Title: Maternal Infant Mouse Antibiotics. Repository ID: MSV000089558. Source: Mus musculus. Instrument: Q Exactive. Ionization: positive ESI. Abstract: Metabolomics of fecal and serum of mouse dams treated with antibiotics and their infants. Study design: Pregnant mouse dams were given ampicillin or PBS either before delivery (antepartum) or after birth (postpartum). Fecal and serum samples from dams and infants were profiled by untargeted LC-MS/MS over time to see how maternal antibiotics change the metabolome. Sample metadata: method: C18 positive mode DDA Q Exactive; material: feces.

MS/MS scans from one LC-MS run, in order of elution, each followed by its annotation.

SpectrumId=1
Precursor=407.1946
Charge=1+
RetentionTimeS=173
67.0546/256 "C5H7+" | 81.0701/398 "C6H9+" | 93.0700/275 "C7H9+"
95.0856/391 "C7H11+" | 107.0855/266 "C8H11+" | 109.1012/323 "C8H13+"
135.1168/262 "C10H15+" | 179.0702/400 "C10H11O3+" | 202.0839/298 "C10H13NNaO2+"
214.1071/263 "C10H16NO4+ (loss of C12H12NNa)" | 225.0761/792 "C12H12NNaO2+•" | 283.0967/357 "C17H15O4+ (loss of C5H13N2Na)"
325.1074/277 | 407.1938/1000 "C22H28N2NaO4+ (precursor)"
//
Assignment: Ion C22H28N2NaO4+, likely [M+Na]+ of C22H28N2O4; structure open. Another ion of the same compound would help confirm this. Confidence 0.91.

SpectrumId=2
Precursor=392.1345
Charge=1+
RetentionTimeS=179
71.0859/156 "C5H11+" | 81.0701/208 "C6H9+" | 86.0966/407
120.0810/194 | 121.1014/150 "C9H13+" | 149.0236/846 "C8H5O3+"
149.0599/210 "C9H9O2+" | 195.0654/223 "C10H11O4+ (loss of C9H11NO4)" | 199.1806/165
203.0706/221 "C12H11O3+ (loss of C7H11NO5)" | 297.0760/300 "C17H13O5+ (loss of C2H9NO3)" | 357.0974/1000 "C19H17O7+ (loss of H2O + NH3)"
358.1005/230 | 375.2652/143
//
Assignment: The ion is C19H22NO8+. Confidence 0.99.

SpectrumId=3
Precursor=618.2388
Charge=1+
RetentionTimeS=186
70.0655/107 "C4H8N+" | 86.0966/97 "C5H12N+" | 116.0708/182 "C5H10NO2+"
120.0809/255 "C8H10N+" | 148.0041/1000 | 161.0599/36
263.1394/100 | 329.1710/57 | 357.1650/52
395.2559/160 | 396.2587/40 | 484.2502/49
502.2606/45 | 520.2709/60 "C26H43NNaO6S+ (loss of H2O4S)"
//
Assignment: Ion C26H45NNaO10S2+, likely [M+Na]+ of C26H45NO10S2; structure open. Likely class: Steroids and steroid derivatives. Confidence 0.97.

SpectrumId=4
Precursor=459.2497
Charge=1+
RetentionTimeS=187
69.0702/54 "C5H9+" | 70.0655/56 "C4H8N+" | 86.0966/1000 "C5H12N+"
103.1230/62 "C5H15N2+" | 107.0857/51 "C8H11+" | 116.0708/100 "C5H10NO2+"
120.0809/78 "C8H10N+" | 121.1012/54 "C9H13+" | 137.0599/362 "C8H9O2+"
148.0040/63 | 179.0703/68 "C10H11O3+" | 264.1597/260 "C15H22NO3+ (loss of C10H13NO3)"
281.1863/631 "C15H25N2O3+ (loss of C10H10O3)" | 282.1894/81
//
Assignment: Ion C25H35N2O6+, likely [M+H]+ of C25H34N2O6; structure open. Likely class: Phenols. Confidence 0.95.
Structure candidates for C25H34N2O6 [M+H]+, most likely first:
- COc1cc(CCC(=O)NCCCCCNC(=O)CCc2ccc(O)c(OC)c2)ccc1O (in silico): 16%
- COc1ccc(CCC(=O)NCCCCCNC(=O)CCc2ccc(OC)c(O)c2)cc1O (in silico): 4%
- something else: 80%

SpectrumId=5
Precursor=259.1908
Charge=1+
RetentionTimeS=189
67.0546/368 "C5H7+ (loss of C9H20O4)" | 81.0701/647 "C6H9+ (loss of C8H18O4)" | 93.0700/385 "C7H9+ (loss of C7H18O4)"
95.0856/967 "C7H11+ (loss of C7H16O4)" | 107.0856/325 "C8H11+ (loss of C6H16O4)" | 109.1013/448 "C8H13+ (loss of C6H14O4)"
121.1013/1000 "C9H13+ (loss of C5H14O4)" | 131.0857/228 "C10H11+ (loss of C4H16O4)" | 135.1170/386 "C10H15+ (loss of C4H12O4)"
145.1014/192 | 177.1640/637 "C13H21+ (loss of CH6O4)" | 187.1483/618 "C14H19+ (loss of H8O4)"
205.1589/343 "C14H21O+ (loss of 3 H2O)" | 223.1695/407 "C14H23O2+ (loss of 2 H2O)"
//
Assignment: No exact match. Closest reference: 8-hydroxy-8-(3-octyloxiran-2-yl)octanoic acid, CCCCCCCCC1OC1C(O)CCCCCCC(=O)O ([M+H]+ 315.2530), shifted by -56.0626 (-C4H8). Likely C14H26O4, observed as [M+H]+. The formula is firmer than the structure.

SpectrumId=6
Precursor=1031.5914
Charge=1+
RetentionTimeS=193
126.0221/1000 "C2H8NO3S+" | 145.1014/33 | 147.1169/45 "C11H15+"
159.1170/59 "C12H15+" | 161.1327/88 "C12H17+" | 175.1482/31
208.0641/32 | 319.2429/53 "C24H31+" | 337.2529/110
343.1655/141 "C19H23N2O4+" | 344.1705/42 | 355.2633/60 "C24H35O2+"
462.2670/71 "C26H40NO4S+" | 480.2781/131 "C26H42NO5S+"
//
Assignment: The ion is C52H91N2O14S2+. Likely class: Steroids and steroid derivatives. Confidence 1.00.
Structure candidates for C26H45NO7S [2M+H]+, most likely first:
- taurohyocholic acid, CC(CCC(=O)NCCS(=O)(=O)O)C1CCC2C3C(O)C(O)C4CC(O)CCC4(C)C3CCC12C: 30%
- something else: 70%

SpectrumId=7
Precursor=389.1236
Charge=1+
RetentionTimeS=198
81.0701/305 "C6H9+" | 93.0700/308 "C7H9+" | 107.0857/242 "C8H11+"
109.1014/224 "C8H13+" | 121.1013/341 "C9H13+" | 123.1170/251 "C9H15+"
149.0236/668 "C8H5O3+" | 149.0601/1000 "C9H9O2+" | 161.0600/819 "C10H9O2+"
195.0656/424 "C10H11O4+ (loss of C10H10O4)" | 203.0704/567 "C12H11O3+ (loss of C8H10O5)" | 311.0919/362 "C18H15O5+ (loss of C2H6O3)"
371.1130/974 "C20H19O7+ (loss of H2O)" | 372.1164/299
//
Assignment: Tentative composition C20H21O8+. Another ion of the same compound would help confirm this. Confidence 0.86.

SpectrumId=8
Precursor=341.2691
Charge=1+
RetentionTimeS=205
69.0703/128 "C5H9+" | 81.0701/215 "C6H9+" | 93.0700/169 "C7H9+"
95.0492/174 "C6H7O+" | 95.0856/218 "C7H11+" | 105.0336/617 "C7H5O+"
107.0856/157 "C8H11+" | 109.0649/606 "C7H9O+" | 109.1013/131 "C8H13+"
111.0806/314 "C7H11O+" | 121.1013/186 "C9H13+" | 163.0755/1000 "C10H11O2+ (loss of C10H26O2)"
182.1176/213 | 196.1335/113
//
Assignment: Ion C20H37O4+, likely [M+H]+ of C20H36O4; structure open. Confidence 0.93.

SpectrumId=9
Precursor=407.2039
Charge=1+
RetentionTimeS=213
84.0810/814 "C5H10N+" | 95.0856/186 "C7H11+" | 123.0806/1000 "C8H11O+"
124.0840/93 | 129.1024/271 "C6H13N2O+" | 171.0840/551 "C9H15OS+"
189.1235/221 "C8H17N2O3+" | 206.1541/84 "C13H20NO+" | 219.0875/900 "C10H19OS2+ (loss of C8H16N2O3)"
220.0909/130 | 254.1576/403 "C14H24NOS+ (loss of C4H11NO3S)" | 302.1611/133 "C15H28NOS2+ (loss of C3H7NO3)"
359.2003/237 "C17H31N2O4S+ (loss of CH4S)" | 407.2038/111 "C18H35N2O4S2+ (precursor)"
//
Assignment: Ion C18H35N2O4S2+, likely [M+H]+ of C18H34N2O4S2; structure open. Likely class: Carboxylic acids and derivatives. Confidence 0.92.
Structure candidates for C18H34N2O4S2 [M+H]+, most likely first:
- CSCCC(CCCCC(=O)NCCCCC(NC(C)=O)C(=O)O)SC (in silico): 12%
- something else: 88%

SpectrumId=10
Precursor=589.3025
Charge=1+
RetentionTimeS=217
116.0707/115 "C5H10NO2+" | 299.1393/1000 "C17H19N2O3+" | 301.1552/114 "C17H21N2O3+"
333.1835/274 "C21H23N3O+•" | 346.1917/557 "C22H24N3O+" | 347.1945/150
348.2071/634 "C22H26N3O+" | 349.2106/157 | 392.1976/198 "C23H26N3O3+ (loss of C10H15NO3)"
406.2128/275 "C24H28N3O3+ (loss of C9H13NO3)" | 421.2365/156 "C25H31N3O3+•" | 464.2185/664 "C26H30N3O5+ (loss of C7H11NO)"
465.2244/450 | 466.2332/556 "C26H32N3O5+ (loss of C7H9NO)"
//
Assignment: Ion C33H41N4O6+, likely [M+H]+ of C33H40N4O6; structure open. Likely class: Tetrapyrroles and derivatives. Confidence 0.95.

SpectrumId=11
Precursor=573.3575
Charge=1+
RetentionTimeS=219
81.0701/212 "C6H9+" | 95.0857/260 "C7H11+" | 109.1013/227 "C8H13+"
116.0708/201 | 120.0810/237 | 126.0221/1000 "C2H8NO3S+"
145.1012/179 "C11H13+" | 147.1173/227 "C11H15+" | 159.1170/279 "C12H15+"
161.1327/255 "C12H17+" | 253.1958/226 | 269.1901/183 "C19H25O+"
377.2846/234 | 520.3093/177
//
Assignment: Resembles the [M+NH4]+ spectrum of Taurochenodeoxycholic acid (CC(CCC(=O)NCCS(=O)(=O)O)C1CCC2C3C(O)CC4CC(O)CCC4(C)C3CCC12C, m/z 517.3306); the precursor differs by +C3H4O. So [M+NH4]+ of C29H49NO7S. Treat the relationship as a lead only.

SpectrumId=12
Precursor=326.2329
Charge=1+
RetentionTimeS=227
83.0493/59 "C5H7O+" | 86.0966/1000 "C5H12N+" | 93.0700/121 "C7H9+"
107.0856/77 "C8H11+" | 128.1071/60 "C7H14NO+ (loss of C11H18O3)" | 132.1021/692 "C6H14NO2+ (loss of C12H18O2)"
133.1013/130 "C10H13+ (loss of C8H19NO4)" | 135.1169/154 "C10H15+ (loss of C8H17NO4)" | 149.1327/109 "C11H17+ (loss of C7H15NO4)"
159.1170/58 | 177.1275/122 "C12H17O+ (loss of C6H15NO3)" | 262.2168/72 "C17H28NO+ (loss of CH2O2 + H2O)"
308.2222/60 "C18H30NO3+ (loss of H2O)" | 326.2328/57 "C18H32NO4+ (precursor)"
//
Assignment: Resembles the [M+H]+ spectrum of JA-L-Ile (CCC=CCC1C(=O)CCC1CC(=O)NC(C(=O)O)C(C)CC, m/z 324.2169); the precursor differs by +H2. That gives C18H31NO4 ([M+H]+). Treat the relationship as a lead only.

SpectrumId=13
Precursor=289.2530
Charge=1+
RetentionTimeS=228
69.0703/436 "C5H9+" | 81.0701/437 "C6H9+" | 83.0858/398 "C6H11+"
93.0700/1000 "C7H9+ (loss of C13H24O)" | 95.0856/458 "C7H11+ (loss of C13H22O)" | 97.1013/461 "C7H13+ (loss of C13H20O)"
107.0856/215 "C8H11+ (loss of C12H22O)" | 109.1013/293 "C8H13+ (loss of C12H20O)" | 121.1013/396 "C9H13+ (loss of C11H20O)"
133.1014/215 "C10H13+ (loss of C10H20O)" | 135.1170/333 "C10H15+ (loss of C10H18O)" | 217.1954/365 "C16H25+ (loss of C4H8O)"
235.2059/300 "C16H27O+ (loss of C4H6)" | 253.2165/223
//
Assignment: The ion is C20H33O+. Likely class: Prenol lipids. Confidence 1.00.

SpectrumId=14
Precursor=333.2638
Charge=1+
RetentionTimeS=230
67.0547/522 "C5H7+" | 81.0701/776 "C6H9+" | 85.1014/252 "C6H13+"
95.0856/673 "C7H11+" | 109.1014/327 "C8H13+" | 113.0962/230 "C7H13O+"
121.1013/194 "C9H13+" | 123.1170/325 "C9H15+" | 133.1014/187 "C10H13+"
137.1327/187 "C10H17+ (loss of C8H20O5)" | 149.0600/365 | 149.1328/207 "C11H17+ (loss of C7H20O5)"
279.2322/1000 "C18H31O2+ (loss of 3 H2O)" | 280.2356/189
//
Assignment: Ion C18H37O5+, likely [M+H]+ of C18H36O5; structure open. Likely class: Fatty Acyls. Confidence 0.98.
Structure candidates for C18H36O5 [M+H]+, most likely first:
- CCCCCC(O)C(O)CC(O)CCCCCCCCC(=O)O (in silico): 5%
- 9,10,13-trihydroxystearic acid, CCCCCC(O)CCC(O)C(O)CCCCCCCC(=O)O: 4%
- 9,12,13-trihydroxyoctadecanoic acid, CCCCCC(O)C(O)CCC(O)CCCCCCCC(=O)O (in silico): 3%
- something else: 88%

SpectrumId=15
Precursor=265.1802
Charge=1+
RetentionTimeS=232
69.0703/310 "C5H9+ (loss of C11H16O3)" | 81.0702/77 "C6H9+ (loss of C10H16O3)" | 83.0857/113 "C6H11+ (loss of C10H14O3)"
95.0857/95 "C7H11+ (loss of C9H14O3)" | 125.0235/76 "C6H5O3+ (loss of C10H20)" | 139.0755/80 "C8H11O2+ (loss of C8H14O)"
141.0547/131 "C7H9O3+ (loss of C9H16)" | 153.0548/303 "C8H9O3+ (loss of C8H16)" | 153.0912/66 "C9H13O2+ (loss of C7H12O)"
181.0860/93 "C10H13O3+ (loss of C6H12)" | 195.1017/180 "C11H15O3+ (loss of C5H10)" | 209.1174/99 "C12H17O3+ (loss of C4H8)"
223.1694/88 "C14H23O2+ (loss of C2H2O)" | 265.1801/1000 "C16H25O3+ (precursor)"
//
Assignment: The ion is C16H25O3+. Confidence 0.99.

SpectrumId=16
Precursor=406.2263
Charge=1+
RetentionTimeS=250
81.0701/849 "C6H9+" | 93.0700/838 "C7H9+" | 95.0856/867 "C7H11+"
105.0700/603 "C8H9+" | 107.0856/852 "C8H11+" | 119.0857/543 "C9H11+"
121.1013/602 "C9H13+" | 125.0963/745 "C8H13O+" | 133.1013/797 "C10H13+"
159.1170/535 "C12H15+" | 203.1279/610 "C10H19O4+" | 275.2009/947 "C18H27O2+ (loss of CH9NO4S)"
277.2165/1000 "C18H29O2+ (loss of CH7NO4S)" | 353.2478/699
//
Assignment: Level 4: C19H36NO6S+.

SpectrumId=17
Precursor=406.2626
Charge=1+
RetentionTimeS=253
67.0547/59 "C5H7+" | 69.0703/67 "C5H9+" | 81.0701/80 "C6H9+"
93.0700/54 "C7H9+" | 95.0857/93 "C7H11+" | 107.0856/55 "C8H11+"
108.0114/44 "C2H6NO2S+" | 109.1013/63 "C8H13+" | 121.1012/76 "C9H13+"
125.0963/46 "C8H13O+" | 126.0221/1000 "C2H8NO3S+" | 135.1168/55 "C10H15+"
161.1328/42 "C12H17+" | 277.2166/112 "C18H29O2+ (loss of C2H11NO3S)"
//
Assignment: The ion is C20H40NO5S+. Confidence 0.98.

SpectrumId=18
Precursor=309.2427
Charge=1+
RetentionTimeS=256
67.0546/521 "C5H7+" | 71.0859/1000 "C5H11+" | 79.0545/428 "C6H7+"
81.0701/552 "C6H9+" | 93.0700/619 "C7H9+" | 95.0856/448 "C7H11+"
97.1013/405 "C7H13+" | 99.0806/591 "C6H11O+" | 107.0857/597 "C8H11+"
109.1013/407 "C8H13+" | 121.1014/376 "C9H13+ (loss of C10H20O3)" | 125.0962/351 "C8H13O+ (loss of C11H20O2)"
151.1120/440 "C10H15O+ (loss of C9H18O2)" | 277.2165/878 "C18H29O2+ (loss of CH4O)"
//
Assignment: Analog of FA 18:3;O; mass difference +14.0157, +CH2. Formula C19H32O3, [M+H]+. Most simply one more CH2 (methylated form or homolog), position undetermined. The formula is firmer than the structure.

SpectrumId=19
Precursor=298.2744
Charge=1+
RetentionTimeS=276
55.0548/92 "C4H7+" | 60.0449/1000 "C2H6NO+" | 67.0546/178 "C5H7+"
69.0702/144 "C5H9+" | 79.0544/87 "C6H7+" | 81.0701/231 "C6H9+"
83.0858/103 "C6H11+" | 93.0701/162 "C7H9+" | 95.0856/254 "C7H11+"
109.1014/154 "C8H13+ (loss of C10H23NO2)" | 121.1013/182 "C9H13+ (loss of C9H23NO2)" | 135.1170/122 "C10H15+ (loss of C8H21NO2)"
280.2639/324 "C18H34NO+ (loss of H2O)" | 282.2794/482
//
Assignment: The ion is C18H36NO2+. Confidence 1.00.

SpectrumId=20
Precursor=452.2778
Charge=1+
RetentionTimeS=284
62.0605/267 "C2H8NO+" | 69.0702/130 "C5H9+" | 81.0702/186 "C6H9+"
86.0966/349 "C5H12N+" | 95.0856/154 "C7H11+" | 104.1071/1000 "C5H14NO+"
107.0857/135 "C8H11+" | 121.1013/126 "C9H13+" | 124.9998/207 "C2H6O4P+"
155.0106/138 "C3H8O5P+" | 181.0264/120 "C5H10O5P+" | 184.0735/167 "C5H15NO4P+"
311.2582/875 "C19H35O3+ (loss of C2H8NO4P)" | 312.2617/167
//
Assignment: The ion is C21H43NO7P+. Confidence 0.99.

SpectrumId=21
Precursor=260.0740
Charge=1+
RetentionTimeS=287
159.0265/32 | 194.0601/64 "C13H8NO+ (loss of CH6OS)" | 195.0682/52
200.0532/42 "C12H10NS+ (loss of C2H4O2)" | 228.0480/1000 "C13H10NOS+ (loss of CH4O)" | 229.0514/142
260.0741/110 "C14H14NO2S+ (precursor)"
//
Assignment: Ion C14H14NO2S+, likely [M+H]+ of C14H13NO2S; structure open. Confidence 0.94.

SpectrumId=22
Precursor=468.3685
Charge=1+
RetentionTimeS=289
81.0701/212 "C6H9+" | 89.0598/235 | 95.0856/271 "C7H11+"
107.0857/208 "C8H11+" | 109.1014/277 "C8H13+" | 119.0857/180 "C9H11+"
121.1013/197 "C9H13+" | 133.1013/223 "C10H13+" | 145.1013/299 "C11H13+"
147.1171/168 "C11H15+" | 239.1492/211 | 397.3107/1000 "C27H41O2+ (loss of H9NO3)"
398.3140/289 | 415.3208/613 "C27H43O3+ (loss of 2 H2O + NH3)"
//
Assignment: The ion is C27H50NO5+. Likely class: Steroids and steroid derivatives. Confidence 1.00.

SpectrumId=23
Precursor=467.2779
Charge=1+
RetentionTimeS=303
57.0341/39 | 67.0547/53 "C5H7+" | 69.0703/56 "C5H9+"
81.0701/120 "C6H9+" | 83.0858/64 "C6H11+" | 85.0286/87 "C4H5O2+"
95.0857/106 "C7H11+" | 97.1014/43 "C7H13+" | 98.9843/512 "H4O4P+"
109.1014/77 "C8H13+" | 123.1171/41 "C9H15+" | 155.0106/1000 "C3H8O5P+"
173.0212/213 "C3H10O6P+" | 229.0477/119 "C6H14O7P+"
//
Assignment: The ion is C22H44O8P+. Likely class: Glycerophospholipids. Confidence 0.99.

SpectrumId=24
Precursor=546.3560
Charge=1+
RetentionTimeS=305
60.0813/81 "C3H10N+" | 69.0703/66 "C5H9+" | 81.0702/70 "C6H9+"
86.0966/335 "C5H12N+" | 93.0701/49 "C7H9+" | 95.0856/55 "C7H11+"
104.1071/845 "C5H14NO+" | 107.0856/43 "C8H11+" | 109.1012/44 "C8H13+"
125.0000/78 "C2H6O4P+" | 146.9820/307 | 151.0756/74 "C9H11O2+"
184.0736/1000 "C5H15NO4P+" | 340.2935/60
//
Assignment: The ion is C28H53NO7P+. Confidence 0.94.

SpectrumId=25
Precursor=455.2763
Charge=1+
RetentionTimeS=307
57.0704/50 "C4H9+" | 69.0702/79 "C5H9+" | 71.0859/68 "C5H11+"
81.0701/41 "C6H9+" | 83.0858/61 "C6H11+" | 95.0858/59 "C7H11+"
97.1014/75 "C7H13+" | 98.9843/435 "H4O4P+" | 109.1014/51 "C8H13+"
155.0106/1000 "C3H8O5P+" | 156.0141/41 | 173.0213/133 "C3H10O6P+"
229.0476/113 "C6H14O7P+" | 313.2743/44 "C19H37O3+ (loss of C2H7O5P)"
//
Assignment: Ion C21H44O8P+, likely [M+H]+ of C21H43O8P; structure open. Likely class: Glycerophospholipids. Confidence 0.96.

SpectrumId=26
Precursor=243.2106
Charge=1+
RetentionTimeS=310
81.0700/87 "C6H9+ (loss of C12H18)" | 95.0856/115 "C7H11+ (loss of C11H16)" | 107.0855/89 "C8H11+ (loss of C10H16)"
109.1013/115 "C8H13+ (loss of C10H14)" | 121.1013/230 "C9H13+ (loss of C9H14)" | 131.0856/126 "C10H11+ (loss of C8H16)"
133.1012/109 "C10H13+ (loss of C8H14)" | 135.1172/129 "C10H15+ (loss of C8H12)" | 147.1171/160 "C11H15+ (loss of C7H12)"
159.1171/123 "C12H15+ (loss of C6H12)" | 161.1327/271 "C12H17+ (loss of C6H10)" | 187.1481/92 "C14H19+ (loss of C4H8)"
226.1803/147 | 243.2110/1000 "C18H27+ (precursor)"
//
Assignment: The ion is C18H27+. Confidence 1.00.
Structure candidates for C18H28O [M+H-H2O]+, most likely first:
- CCC=CCC=CCC=CC=CC(O)CC=CCC (in silico): 4%
- CCC=CCC=CC=CC(O)CC=CCC=CCC (in silico): 3%
- CCC=CCC=CCC=CCC=CC=CC(O)CC (in silico): 3%
- something else: 90%

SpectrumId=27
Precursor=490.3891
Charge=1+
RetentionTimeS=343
59.0496/146 "C3H7O+" | 81.0701/236 "C6H9+" | 95.0855/184 "C7H11+"
107.0857/233 "C8H11+" | 109.1013/291 "C8H13+" | 121.1014/168 "C9H13+"
125.0963/130 "C8H13O+" | 133.1014/126 "C10H13+" | 147.1167/135 "C11H15+"
151.0756/213 "C9H11O2+" | 165.0911/1000 "C10H13O2+" | 191.1069/122 "C12H15O2+"
205.1228/322 "C13H17O2+" | 446.2727/129
//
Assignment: Ion C30H52NO4+, likely [M+NH4]+ of C30H48O4; structure open. Likely class: Prenol lipids. Confidence 0.92.

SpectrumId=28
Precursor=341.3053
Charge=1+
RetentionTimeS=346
57.0340/288 "C3H5O+" | 67.0546/337 "C5H7+" | 69.0703/328 "C5H9+"
75.0444/299 | 81.0701/690 "C6H9+" | 83.0858/476 "C6H11+"
95.0857/1000 "C7H11+" | 97.1013/583 "C7H13+" | 105.0337/209
109.1014/504 "C8H13+" | 111.1170/231 "C8H15+" | 123.1170/270 "C9H15+"
163.0755/379 | 267.2686/208 "C18H35O+ (loss of C3H6O2)"
//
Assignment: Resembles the [M+H-H2O]+ spectrum of MG 18:1 (m/z 339.2894); the precursor differs by +H2. That gives C21H41O3+. The link is tentative.

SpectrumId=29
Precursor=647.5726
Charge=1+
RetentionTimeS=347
59.0496/88 "C3H7O+" | 62.0605/1000 "C2H8NO+" | 67.0547/60 "C5H7+"
81.0702/93 "C6H9+" | 89.0599/89 | 95.0857/96 "C7H11+"
107.0860/41 "C8H11+" | 109.1014/79 "C8H13+" | 133.0862/66
164.9202/51 | 324.2901/493 "C20H38NO2+" | 325.2936/133
345.2372/148 | 346.2417/134
//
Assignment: The ion is C40H75N2O4+. Confidence 0.94.

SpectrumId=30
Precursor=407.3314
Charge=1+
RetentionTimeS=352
81.0702/177 "C6H9+" | 93.0701/147 "C7H9+" | 95.0857/222 "C7H11+"
107.0857/135 "C8H11+" | 109.1014/280 "C8H13+" | 121.1015/118 "C9H13+"
123.1170/177 "C9H15+" | 135.1169/140 "C10H15+" | 149.0964/1000 "C10H13O+"
149.1330/187 "C11H17+" | 163.1120/125 "C11H15O+" | 175.1119/123 "C12H15O+"
189.1277/589 "C13H17O+" | 203.1434/122 "C14H19O+"
//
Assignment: Tentative composition C29H43O+. Another ion of the same compound would help confirm this. Confidence 0.90.

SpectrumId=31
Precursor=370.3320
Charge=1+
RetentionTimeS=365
67.0547/67 "C5H7+" | 81.0701/148 "C6H9+" | 95.0857/155 "C7H11+"
109.1013/140 "C8H13+" | 119.0858/66 "C9H11+" | 121.1013/86 "C9H13+"
133.1013/81 "C10H13+" | 182.1177/65 "C10H16NO2+ (loss of C12H28O)" | 245.2269/67
252.2691/113 "C17H34N+ (loss of C5H10O3)" | 264.2688/1000 "C18H34N+ (loss of C4H10O3)" | 265.2722/239
282.2799/84 "C18H36NO+ (loss of C4H8O2)" | 337.2739/64
//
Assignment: Ion C22H44NO3+, likely [M+H]+ of C22H43NO3; structure open. Likely class: Sphingolipids. Confidence 0.99.

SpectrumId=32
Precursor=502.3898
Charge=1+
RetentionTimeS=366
69.0702/189 "C5H9+" | 81.0702/255 "C6H9+" | 95.0856/194 "C7H11+"
107.0856/197 "C8H11+" | 109.1014/329 "C8H13+" | 121.1014/198 "C9H13+"
123.1170/322 "C9H15+" | 133.1013/165 "C10H13+" | 135.1168/219 "C10H15+"
147.1171/230 "C11H15+" | 159.1169/145 "C12H15+" | 165.0912/1000 "C10H13O2+"
203.1799/211 "C15H23+" | 205.1228/342 "C13H17O2+"
//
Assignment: The ion is C31H52NO4+. Likely class: Prenol lipids. Confidence 0.96.

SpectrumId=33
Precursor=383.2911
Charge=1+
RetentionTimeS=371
57.0705/58 "C4H9+" | 71.0859/74 | 74.0968/90
121.1014/150 "C9H13+" | 134.0966/85 "C9H12N+" | 148.1125/65 "C10H14N+"
149.0964/108 "C10H13O+" | 166.1229/111 "C10H16NO+" | 167.1069/145 "C10H15O2+"
176.1072/184 "C11H14NO+" | 194.1178/1000 "C11H16NO2+ (loss of C10H23NO2)" | 195.1212/127
212.1285/474 "C11H18NO3+ (loss of C10H21NO)" | 324.2538/61 "C19H34NO3+ (loss of C2H5NO)"
//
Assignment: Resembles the [M+NH4]+ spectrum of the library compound (CC(=O)OCCc1ccc(OCC(O)CNC(C)(C)C)cc1, m/z 327.2278); the precursor differs by +C4H8. So [M+NH4]+ of C21H35NO4. The scaffold is a hypothesis.

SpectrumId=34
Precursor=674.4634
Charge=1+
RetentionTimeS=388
59.0497/228 "C3H7O+" | 83.0494/152 "C5H7O+" | 89.0599/248
101.0599/128 "C5H9O2+" | 107.0492/143 "C7H7O+" | 149.0599/194 "C9H9O2+"
163.1119/291 "C11H15O+" | 219.1748/156 "C15H23O+" | 267.1230/1000 "C14H19O5+"
268.1264/159 | 299.2586/84 "C18H35O3+" | 323.1857/752 "C18H27O5+"
324.1893/136 | 415.1753/155
//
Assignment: Ion C39H64NO8+, likely [M+NH4]+ of C39H60O8; structure open. Likely class: Benzene and substituted derivatives. Confidence 0.92.
Structure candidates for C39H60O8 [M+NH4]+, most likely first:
- CC(C)(C)c1cc(CCC(=O)OCC(CO)(CO)COC(=O)CCc2cc(C(C)(C)C)c(O)c(C(C)(C)C)c2)cc(C(C)(C)C)c1O: 60%
- something else: 40%

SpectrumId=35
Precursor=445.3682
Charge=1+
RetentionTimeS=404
55.0548/46 "C4H7+" | 69.0703/147 "C5H9+" | 81.0701/64 "C6H9+"
83.0857/104 "C6H11+" | 95.0856/57 "C7H11+" | 97.1013/61 "C7H13+"
149.0964/74 "C10H13O+" | 151.0756/98 "C9H11O2+" | 163.1119/86 "C11H15O+"
165.0912/1000 "C10H13O2+" | 166.0945/107 | 177.0912/55 "C11H13O2+"
191.1068/86 "C12H15O2+" | 205.1225/96 "C13H17O2+"
//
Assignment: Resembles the [M+H]+ spectrum of alpha-Tocopherol (Cc1c(C)c2c(c(C)c1O)CCC(C)(CCCC(C)CCCC(C)CCCC(C)C)O2, m/z 431.3884); the precursor differs by +O -H2. That gives C29H48O3 ([M+H]+). The scaffold is a hypothesis.
